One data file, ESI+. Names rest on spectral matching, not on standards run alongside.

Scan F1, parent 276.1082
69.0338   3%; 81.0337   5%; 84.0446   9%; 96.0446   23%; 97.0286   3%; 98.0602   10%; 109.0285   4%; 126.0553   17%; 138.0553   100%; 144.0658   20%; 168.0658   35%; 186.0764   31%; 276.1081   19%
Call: Composition C11H18NO7+; not identified further. Elutes at 4.9 min.
Peaks:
81.0337 C5H5O+
84.0446 C4H6NO+
96.0446 C5H6NO+
98.0602 C5H8NO+
126.0553 C6H8NO2+
138.0553 C7H8NO2+
144.0658 C6H10NO3+
168.0658 C8H10NO3+
186.0764 C8H12NO4+
276.1081 C11H18NO7+ (precursor)

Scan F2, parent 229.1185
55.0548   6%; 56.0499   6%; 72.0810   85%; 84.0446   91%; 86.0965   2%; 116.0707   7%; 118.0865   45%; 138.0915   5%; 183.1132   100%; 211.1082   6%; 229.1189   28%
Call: Composition C10H17N2O4+; not identified further. Elutes at 5.8 min.
Chance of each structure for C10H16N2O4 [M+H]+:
0.29 Pyroglutamylvaline, CC(C)C(NC(=O)C1CCC(=O)N1)C(=O)O
0.07 3-(3,6-dioxo-5-propan-2-ylpiperazin-2-yl)propanoic acid, CC(C)C1NC(=O)C(CCC(=O)O)NC1=O
0.64 other
Peaks:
55.0548 C4H7+
56.0499 C3H6N+
72.0810 C4H10N+
84.0446 C4H6NO+
116.0707 C5H10NO2+
118.0865 C5H12NO2+
138.0915 C8H12NO+
183.1132 C9H15N2O2+
211.1082 C10H15N2O3+
229.1189 C10H17N2O4+ (precursor)

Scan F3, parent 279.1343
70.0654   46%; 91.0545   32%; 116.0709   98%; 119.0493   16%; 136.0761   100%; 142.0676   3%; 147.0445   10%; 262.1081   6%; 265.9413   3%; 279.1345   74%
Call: [M+H]+, C14H18N2O4, NC(Cc1ccc(O)cc1)C(=O)N1CCCC1C(=O)O, tyrosyl-proline [level 2]. Elutes at 5.1 min.
Peaks:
70.0654 C4H8N+ pyrrolinium (proline/pyrrolidine immonium)
91.0545 C7H7+ benzyl/tropylium
116.0709 C5H10NO2+ from *N1CCCC1C(=O)O
119.0493 C8H7O+
136.0761 C8H10NO+ tyrosine immonium
147.0445 C9H7O2+
262.1081 C14H16NO4+
279.1345 C14H19N2O4+ (precursor)

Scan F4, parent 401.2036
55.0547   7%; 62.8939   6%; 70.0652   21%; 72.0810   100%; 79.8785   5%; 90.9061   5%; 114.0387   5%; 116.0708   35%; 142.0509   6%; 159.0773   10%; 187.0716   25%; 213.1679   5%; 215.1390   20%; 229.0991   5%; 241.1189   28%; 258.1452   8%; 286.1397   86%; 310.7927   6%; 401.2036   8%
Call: Ion C17H29N4O7+, likely [M+H]+ of C17H28N4O7; structure open. Elutes at 5.8 min.
Peaks:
55.0547 C4H7+
70.0652 C4H8N+
72.0810 C4H10N+
116.0708 C5H10NO2+
142.0509 C6H8NO3+
159.0773 C6H11N2O3+
187.0716 C7H11N2O4+
215.1390 C10H19N2O3+
241.1189 C11H17N2O4+
258.1452 C11H20N3O4+
286.1397 C12H20N3O5+
401.2036 C17H29N4O7+ (precursor)

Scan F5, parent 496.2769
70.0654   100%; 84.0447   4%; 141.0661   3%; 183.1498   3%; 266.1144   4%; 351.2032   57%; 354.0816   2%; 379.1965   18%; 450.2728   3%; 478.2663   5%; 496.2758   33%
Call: Ion C23H38N5O7+, likely [M+H]+ of C23H37N5O7; structure open. Elutes at 12.4 min.
Chance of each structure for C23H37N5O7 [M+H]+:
0.08 CCC(C)C(NC(=O)C1CCCN1C(=O)CNC(=O)C1CCC(=O)N1)C(=O)NC(C(=O)O)C(C)C (in silico)
0.06 CC(C)CC(NC(=O)C1CCCN1C(=O)CNC(=O)C1CCC(=O)N1)C(=O)NC(C(=O)O)C(C)C (in silico)
0.86 other
Peaks:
70.0654 C4H8N+
84.0447 C4H6NO+
266.1144 C12H16N3O4+
351.2032 C17H27N4O4+
478.2663 C23H36N5O6+
496.2758 C23H38N5O7+ (precursor)

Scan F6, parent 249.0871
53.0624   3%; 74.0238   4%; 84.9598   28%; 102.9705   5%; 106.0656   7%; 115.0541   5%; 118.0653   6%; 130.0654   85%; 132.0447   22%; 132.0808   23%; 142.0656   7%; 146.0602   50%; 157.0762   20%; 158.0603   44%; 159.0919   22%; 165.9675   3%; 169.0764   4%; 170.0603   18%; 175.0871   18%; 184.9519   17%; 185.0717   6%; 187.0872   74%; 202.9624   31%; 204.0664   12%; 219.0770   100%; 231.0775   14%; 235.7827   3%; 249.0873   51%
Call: Composition C12H13N2O4+; not identified further. Elutes at 6.5 min.
Peaks:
106.0656 C7H8N+
115.0541 C9H7+
118.0653 C8H8N+
130.0654 C9H8N+
132.0447 C8H6NO+
132.0808 C9H10N+
142.0656 C10H8N+
146.0602 C9H8NO+
157.0762 C10H9N2+
158.0603 C10H8NO+
159.0919 C10H11N2+
170.0603 C11H8NO+
175.0871 C10H11N2O+
185.0717 C11H9N2O+
187.0872 C11H11N2O+
204.0664 C11H10NO3+
219.0770 C11H11N2O3+
231.0775 C12H11N2O3+
249.0873 C12H13N2O4+ (precursor)

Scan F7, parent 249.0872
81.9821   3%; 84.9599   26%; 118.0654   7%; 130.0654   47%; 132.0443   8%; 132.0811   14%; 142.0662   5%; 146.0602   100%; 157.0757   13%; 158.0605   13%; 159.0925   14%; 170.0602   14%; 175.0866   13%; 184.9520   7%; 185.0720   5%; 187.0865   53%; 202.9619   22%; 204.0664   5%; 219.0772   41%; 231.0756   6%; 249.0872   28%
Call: Composition C12H13N2O4+; not identified further. Elutes at 7.6 min.
Peaks:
118.0654 C8H8N+
130.0654 C9H8N+
132.0443 C8H6NO+
132.0811 C9H10N+
142.0662 C10H8N+
146.0602 C9H8NO+
157.0757 C10H9N2+
158.0605 C10H8NO+
159.0925 C10H11N2+
170.0602 C11H8NO+
175.0866 C10H11N2O+
185.0720 C11H9N2O+
187.0865 C11H11N2O+
204.0664 C11H10NO3+
219.0772 C11H11N2O3+
249.0872 C12H13N2O4+ (precursor)

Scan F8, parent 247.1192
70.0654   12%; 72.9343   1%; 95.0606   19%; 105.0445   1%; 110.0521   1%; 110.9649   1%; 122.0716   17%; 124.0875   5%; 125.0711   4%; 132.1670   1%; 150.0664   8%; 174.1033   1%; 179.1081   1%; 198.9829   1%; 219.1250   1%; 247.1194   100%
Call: Composition C12H15N4O2+; not identified further. Elutes at 4.6 min.
Peaks:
70.0654 C4H8N+
95.0606 C5H7N2+
105.0445 C6H5N2+
122.0716 C6H8N3+
124.0875 C6H10N3+
125.0711 C6H9N2O+
150.0664 C7H8N3O+
174.1033 C10H12N3+
219.1250 C11H15N4O+
247.1194 C12H15N4O2+ (precursor)

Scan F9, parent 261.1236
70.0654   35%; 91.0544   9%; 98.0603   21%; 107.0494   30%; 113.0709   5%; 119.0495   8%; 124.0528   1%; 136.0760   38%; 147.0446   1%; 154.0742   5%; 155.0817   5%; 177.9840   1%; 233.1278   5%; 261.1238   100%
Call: Neutral formula C14H16N2O3 ([M+H]+); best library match cyclo(tyrosyl-prolyl), SMILES C(c1ccc(O)cc1)C1N=C(O)C2CCCN2C1=O. Elutes at 6.4 min.
Peaks:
70.0654 C4H8N+ pyrrolinium (proline/pyrrolidine immonium)
98.0603 C5H8NO+
107.0494 C7H7O+ hydroxybenzyl
113.0709 C5H9N2O+
119.0495 C8H7O+
136.0760 C8H10NO+ tyrosine immonium
147.0446 C9H7O2+
154.0742 C7H10N2O2+•
155.0817 C7H11N2O2+ from *C1N=C(O)C2CCCN2C1=O
261.1238 C14H17N2O3+ (precursor)

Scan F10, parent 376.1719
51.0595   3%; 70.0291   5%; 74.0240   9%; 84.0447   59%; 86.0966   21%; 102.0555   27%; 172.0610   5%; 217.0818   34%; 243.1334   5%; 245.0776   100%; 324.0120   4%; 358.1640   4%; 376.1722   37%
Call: Ion C15H26N3O8+, likely [M+H]+ of C15H25N3O8; structure open. Elutes at 5.9 min.
Chance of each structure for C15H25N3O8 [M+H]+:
0.09 Asp-Glu-Ile, CCC(C)C(NC(=O)C(CCC(=O)O)NC(=O)C(N)CC(=O)O)C(=O)O
0.08 Asp-Glu-Leu, CC(C)CC(NC(=O)C(CCC(=O)O)NC(=O)C(N)CC(=O)O)C(=O)O
0.83 other
Peaks:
70.0291 C3H4NO+
74.0240 C2H4NO2+
84.0447 C4H6NO+
86.0966 C5H12N+
102.0555 C4H8NO2+
172.0610 C7H10NO4+
217.0818 C8H13N2O5+
245.0776 C9H13N2O6+
376.1722 C15H26N3O8+ (precursor)

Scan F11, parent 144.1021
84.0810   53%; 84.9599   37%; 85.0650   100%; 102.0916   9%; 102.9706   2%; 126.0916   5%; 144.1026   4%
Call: Composition C7H14NO2+; not identified further. Elutes at 5.0 min.
Peaks:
84.0810 C5H10N+
85.0650 C5H9O+
102.0916 C5H12NO+
126.0916 C7H12NO+
144.1026 C7H14NO2+ (precursor)

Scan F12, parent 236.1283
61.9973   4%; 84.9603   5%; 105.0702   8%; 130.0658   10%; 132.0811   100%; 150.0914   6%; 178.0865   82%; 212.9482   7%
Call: Ion C13H18NO3+, likely [M+H]+ of C13H17NO3; structure open. Elutes at 5.9 min.
Chance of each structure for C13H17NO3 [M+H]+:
0.50 2-(3-oxobutylamino)-3-phenylpropanoic acid, CC(=O)CCNC(Cc1ccccc1)C(=O)O
0.50 other
Peaks:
105.0702 C8H9+
130.0658 C9H8N+
132.0811 C9H10N+
150.0914 C9H12NO+
178.0865 C10H12NO2+

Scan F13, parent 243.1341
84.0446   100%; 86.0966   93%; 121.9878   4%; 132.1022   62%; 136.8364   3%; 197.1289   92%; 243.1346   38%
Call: Composition C11H19N2O4+; not identified further. Elutes at 8.6 min.
Peaks:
84.0446 C4H6NO+
86.0966 C5H12N+
132.1022 C6H14NO2+
197.1289 C10H17N2O2+
243.1346 C11H19N2O4+ (precursor)

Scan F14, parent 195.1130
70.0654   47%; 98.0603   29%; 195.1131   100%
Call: Composition C10H15N2O2+; not identified further. Elutes at 5.6 min.
Peaks:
70.0654 C4H8N+
98.0603 C5H8NO+
195.1131 C10H15N2O2+ (precursor)

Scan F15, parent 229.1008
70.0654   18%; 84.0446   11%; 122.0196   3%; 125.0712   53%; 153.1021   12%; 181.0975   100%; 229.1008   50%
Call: Composition C10H17N2O2S+; not identified further. Elutes at 7.1 min.
Peaks:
70.0654 C4H8N+
84.0446 C4H6NO+
125.0712 C6H9N2O+
153.1021 C8H13N2O+
181.0975 C9H13N2O2+
229.1008 C10H17N2O2S+ (precursor)

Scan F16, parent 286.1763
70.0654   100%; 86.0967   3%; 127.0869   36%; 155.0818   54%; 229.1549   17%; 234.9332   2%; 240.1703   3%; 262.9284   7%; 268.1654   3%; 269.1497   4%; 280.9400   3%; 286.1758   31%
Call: Ion C13H24N3O4+, likely [M+H]+ of C13H23N3O4; structure open. Elutes at 5.7 min.
Chance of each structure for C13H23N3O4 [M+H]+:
0.15 Gly-Pro-Ile, CCC(C)C(NC(=O)C1CCCN1C(=O)CN)C(=O)O
0.10 Gly-Pro-Leu, CC(C)CC(NC(=O)C1CCCN1C(=O)CN)C(=O)O
0.75 other
Peaks:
70.0654 C4H8N+
127.0869 C6H11N2O+
155.0818 C7H11N2O2+
229.1549 C11H21N2O3+
286.1758 C13H24N3O4+ (precursor)

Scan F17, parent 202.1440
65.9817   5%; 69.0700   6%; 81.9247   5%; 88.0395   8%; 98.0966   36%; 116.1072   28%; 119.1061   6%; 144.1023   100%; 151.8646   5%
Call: Ion C10H20NO3+, likely [M+H]+ of C10H19NO3; structure open. Elutes at 4.8 min.
Chance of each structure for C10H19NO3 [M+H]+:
0.20 CCC(C)C(NCCC(C)=O)C(=O)O (in silico)
0.08 CC(=O)CC(C)NC(C(=O)O)C(C)C
0.72 other
Peaks:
69.0700 C5H9+
88.0395 C3H6NO2+
98.0966 C6H12N+
116.1072 C6H14NO+
119.1061 C6H15O2+
144.1023 C7H14NO2+

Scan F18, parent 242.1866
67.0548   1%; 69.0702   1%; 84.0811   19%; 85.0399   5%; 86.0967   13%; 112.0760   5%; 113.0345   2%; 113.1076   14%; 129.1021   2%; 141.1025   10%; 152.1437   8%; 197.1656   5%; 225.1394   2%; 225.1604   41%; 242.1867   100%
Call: Ion C12H24N3O2+, likely [M+H]+ of C12H23N3O2; structure open. Elutes at 5.1 min.
Chance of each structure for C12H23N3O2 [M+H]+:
0.34 3-(4-aminobutyl)-6-(2-methylpropyl)piperazine-2,5-dione, CC(C)CC1NC(=O)C(CCCCN)NC1=O
0.12 3-(4-aminobutyl)-6-[(2S)-butan-2-yl]piperazine-2,5-dione, CCC(C)C1NC(=O)C(CCCCN)NC1=O (in silico)
0.54 other
Peaks:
84.0811 C5H10N+
85.0399 C3H5N2O+
86.0967 C5H12N+
112.0760 C6H10NO+
113.0345 C4H5N2O2+
113.1076 C6H13N2+
141.1025 C7H13N2O+
152.1437 C10H18N+
197.1656 C11H21N2O+
225.1604 C12H21N2O2+
242.1867 C12H24N3O2+ (precursor)

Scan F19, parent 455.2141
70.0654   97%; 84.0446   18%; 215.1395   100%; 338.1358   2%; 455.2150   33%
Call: Composition C20H31N4O8+; not identified further. Elutes at 6.5 min.
Peaks:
70.0654 C4H8N+
84.0446 C4H6NO+
215.1395 C10H19N2O3+
455.2150 C20H31N4O8+ (precursor)

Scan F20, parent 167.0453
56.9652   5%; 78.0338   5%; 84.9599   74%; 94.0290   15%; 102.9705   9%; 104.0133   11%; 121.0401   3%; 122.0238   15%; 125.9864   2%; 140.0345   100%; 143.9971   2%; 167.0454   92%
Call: Ion C7H7N2O3+, likely [M+H]+ of C7H6N2O3; structure open. Class: Pyridines and derivatives. Elutes at 5.4 min.
Chance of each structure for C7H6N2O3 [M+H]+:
0.12 6-carbamoylpyridine-2-carboxylic acid, NC(=O)c1cccc(C(=O)O)n1
0.08 2-carbamoylpyridine-4-carboxylic acid, NC(=O)c1cc(C(=O)O)ccn1
0.80 other
Peaks:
78.0338 C5H4N+
94.0290 C5H4NO+
122.0238 C6H4NO2+
140.0345 C6H6NO3+
167.0454 C7H7N2O3+ (precursor)

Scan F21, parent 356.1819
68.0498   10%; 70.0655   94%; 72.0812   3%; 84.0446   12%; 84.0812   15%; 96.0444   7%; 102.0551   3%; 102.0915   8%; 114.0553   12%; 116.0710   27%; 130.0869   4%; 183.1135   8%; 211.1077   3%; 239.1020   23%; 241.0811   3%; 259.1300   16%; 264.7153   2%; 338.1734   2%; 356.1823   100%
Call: Ion C16H26N3O6+, likely [M+H]+ of C16H25N3O6; structure open. Elutes at 5.3 min.
Peaks:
68.0498 C4H6N+
70.0655 C4H8N+
84.0446 C4H6NO+
84.0812 C5H10N+
96.0444 C5H6NO+
102.0915 C5H12NO+
114.0553 C5H8NO2+
116.0710 C5H10NO2+
130.0869 C6H12NO2+
183.1135 C9H15N2O2+
259.1300 C11H19N2O5+
356.1823 C16H26N3O6+ (precursor)

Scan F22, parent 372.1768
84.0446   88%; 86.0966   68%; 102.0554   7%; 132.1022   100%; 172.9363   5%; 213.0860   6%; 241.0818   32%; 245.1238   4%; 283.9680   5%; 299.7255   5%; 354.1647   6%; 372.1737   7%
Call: Composition C16H26N3O7+; not identified further. Elutes at 8.5 min.
Chance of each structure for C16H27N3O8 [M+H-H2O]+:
0.10 Glu-Glu-Leu, CC(C)CC(NC(=O)C(CCC(=O)O)NC(=O)C(N)CCC(=O)O)C(=O)O
0.04 Glu-Glu-Ile, CCC(C)C(NC(=O)C(CCC(=O)O)NC(=O)C(N)CCC(=O)O)C(=O)O
0.86 other
Peaks:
84.0446 C4H6NO+
86.0966 C5H12N+
102.0554 C4H8NO2+
132.1022 C6H14NO2+
241.0818 C10H13N2O5+
372.1737 C16H26N3O7+ (precursor)

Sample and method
Organism: Camellia sinensis
Instrument: Thermo Q-Exactive Focus
Material: dark tea leaves
Title: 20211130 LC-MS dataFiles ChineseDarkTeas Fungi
Keywords: Chinese dark teas, fungi
Accession: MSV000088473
